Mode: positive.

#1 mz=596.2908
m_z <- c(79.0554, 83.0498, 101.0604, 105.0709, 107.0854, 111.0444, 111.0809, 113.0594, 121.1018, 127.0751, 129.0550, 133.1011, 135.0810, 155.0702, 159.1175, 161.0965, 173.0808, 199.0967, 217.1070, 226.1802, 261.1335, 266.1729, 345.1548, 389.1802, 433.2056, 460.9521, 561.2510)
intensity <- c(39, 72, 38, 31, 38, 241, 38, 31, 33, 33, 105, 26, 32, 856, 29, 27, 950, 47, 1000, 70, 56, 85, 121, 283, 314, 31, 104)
label <- c(NA, "C5H7O+", NA, NA, NA, "C6H7O2+", NA, NA, NA, NA, "C6H9O3+", NA, NA, "C8H11O3+", NA, NA, "C8H13O4+", "C10H15O4+", "C10H17O5+", "C13H24NO2+", "C12H21O6+", NA, "C16H25O8+", "C18H29O9+", NA, NA, NA)
Annotation: Likely formula C26H42O14 ([M+NH4]+, ion C26H46NO14+). Likely class: Carboxylic acids and derivatives. Confidence 0.90. Elutes at 7.4 min.
Ranked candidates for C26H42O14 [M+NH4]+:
  O=C(O)CCCCC(=O)OCCOCCOC(=O)CCCCC(=O)OCCOCCOC(=O)CCCCC(=O)O (in silico) 0.19
  other 0.81

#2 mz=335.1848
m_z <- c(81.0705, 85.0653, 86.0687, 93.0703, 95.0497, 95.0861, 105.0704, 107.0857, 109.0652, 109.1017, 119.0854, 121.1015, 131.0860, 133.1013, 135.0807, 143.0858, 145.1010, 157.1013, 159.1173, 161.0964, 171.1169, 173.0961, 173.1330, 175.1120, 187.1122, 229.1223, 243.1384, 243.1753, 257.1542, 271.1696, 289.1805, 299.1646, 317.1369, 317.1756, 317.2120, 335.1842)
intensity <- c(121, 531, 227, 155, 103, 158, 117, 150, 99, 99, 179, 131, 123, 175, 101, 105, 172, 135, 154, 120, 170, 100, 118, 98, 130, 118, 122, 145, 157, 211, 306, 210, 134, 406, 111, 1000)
label <- c("C6H9+", "C5H9O+", NA, "C7H9+", "C6H7O+", "C7H11+", "C8H9+", "C8H11+", "C7H9O+", "C8H13+", "C9H11+", "C9H13+", "C10H11+", "C10H13+", "C9H11O+", "C11H11+", "C11H13+", "C12H13+", "C12H15+", "C11H13O+", "C13H15+", "C12H13O+", "C13H17+", "C12H15O+", "C13H15O+", "C15H17O2+", "C16H19O2+", "C17H23O+", "C17H21O2+", "C18H23O2+", "C18H25O3+", "C19H23O3+", NA, "C19H25O4+", NA, "C19H27O5+ (precursor)")
Annotation: Ion formula C19H27O5+; adduct and structure open. Confidence 1.00. Elutes at 7.3 min.

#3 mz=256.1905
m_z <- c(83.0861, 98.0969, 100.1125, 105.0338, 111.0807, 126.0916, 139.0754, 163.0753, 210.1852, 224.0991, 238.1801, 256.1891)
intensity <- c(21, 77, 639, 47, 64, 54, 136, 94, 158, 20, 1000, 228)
label <- c(NA, "C6H12N+", "C6H14N+", "C7H5O+", "C7H11O+", "C7H12NO+", "C8H11O2+", NA, "C13H24NO+", NA, "C14H24NO2+", "C14H26NO3+ (precursor)")
Annotation: Likely formula C14H25NO3 ([M+H]+, ion C14H26NO3+). Confidence 0.94. Elutes at 7.3 min.

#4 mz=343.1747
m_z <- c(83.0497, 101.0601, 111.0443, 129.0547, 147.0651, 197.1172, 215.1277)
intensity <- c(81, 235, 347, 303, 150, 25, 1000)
label <- c("C5H7O+", "C5H9O2+", "C6H7O2+", "C6H9O3+", "C6H11O4+", NA, "C11H19O4+")
Annotation: Ion formula C17H27O7+; adduct and structure open. Confidence 0.96. Elutes at 7.3 min.

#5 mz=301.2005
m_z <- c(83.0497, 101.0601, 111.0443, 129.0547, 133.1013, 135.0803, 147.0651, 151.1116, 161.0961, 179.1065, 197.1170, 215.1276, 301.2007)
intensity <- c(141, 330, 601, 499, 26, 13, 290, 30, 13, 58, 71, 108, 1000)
label <- c("C5H7O+", "C5H9O2+", "C6H7O2+", "C6H9O3+", "C10H13+", NA, "C6H11O4+", "C10H15O+", NA, NA, "C11H17O3+", "C11H19O4+", "C16H29O5+ (precursor)")
Annotation: Ion formula C16H29O5+; adduct and structure open. Confidence 0.98. Elutes at 7.4 min.

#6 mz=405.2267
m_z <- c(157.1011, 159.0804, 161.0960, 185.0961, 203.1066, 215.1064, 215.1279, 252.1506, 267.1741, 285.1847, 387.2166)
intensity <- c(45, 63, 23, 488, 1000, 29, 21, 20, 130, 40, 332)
label <- c("C12H13+", "C11H11O+", NA, "C13H13O+", "C13H15O2+", NA, NA, NA, "C19H23O+", "C19H25O2+", "C23H31O5+")
Annotation: Ion formula C23H33O6+; adduct and structure open. Confidence 1.00. Elutes at 7.3 min.

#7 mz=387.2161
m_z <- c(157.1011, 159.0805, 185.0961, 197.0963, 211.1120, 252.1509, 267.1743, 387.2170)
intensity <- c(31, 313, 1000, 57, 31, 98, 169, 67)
label <- c(NA, "C11H11O+", "C13H13O+", "C14H13O+", NA, NA, "C19H23O+", "C23H31O5+ (precursor)")
Annotation: Ion formula C23H31O5+; adduct and structure open. Confidence 0.99. Elutes at 7.3 min.

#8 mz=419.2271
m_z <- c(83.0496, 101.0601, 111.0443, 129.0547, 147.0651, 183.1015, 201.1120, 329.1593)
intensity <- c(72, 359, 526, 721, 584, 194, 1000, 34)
label <- c("C5H7O+", "C5H9O2+", "C6H7O2+", "C6H9O3+", "C6H11O4+", "C10H15O3+", "C10H17O4+", "C16H25O7+")
Annotation: Tentative: (AA-BD)2 linear (C20H34O9, [M+H]+), C(CCOC(=O)CCCCC(=O)O)COC(=O)CCCCC(=O)OCCCCO, or a close isomer. Elutes at 7.4 min.

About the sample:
Source given for the study: environmental samples
Acquired on: Q Exactive
Depth (m): 10
Material: seawater dissolved organic matter
Extract: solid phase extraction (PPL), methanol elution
Method: C18 reverse phase, Q Exactive
Setting: reef
Project: DOM samples from Aruba 2019
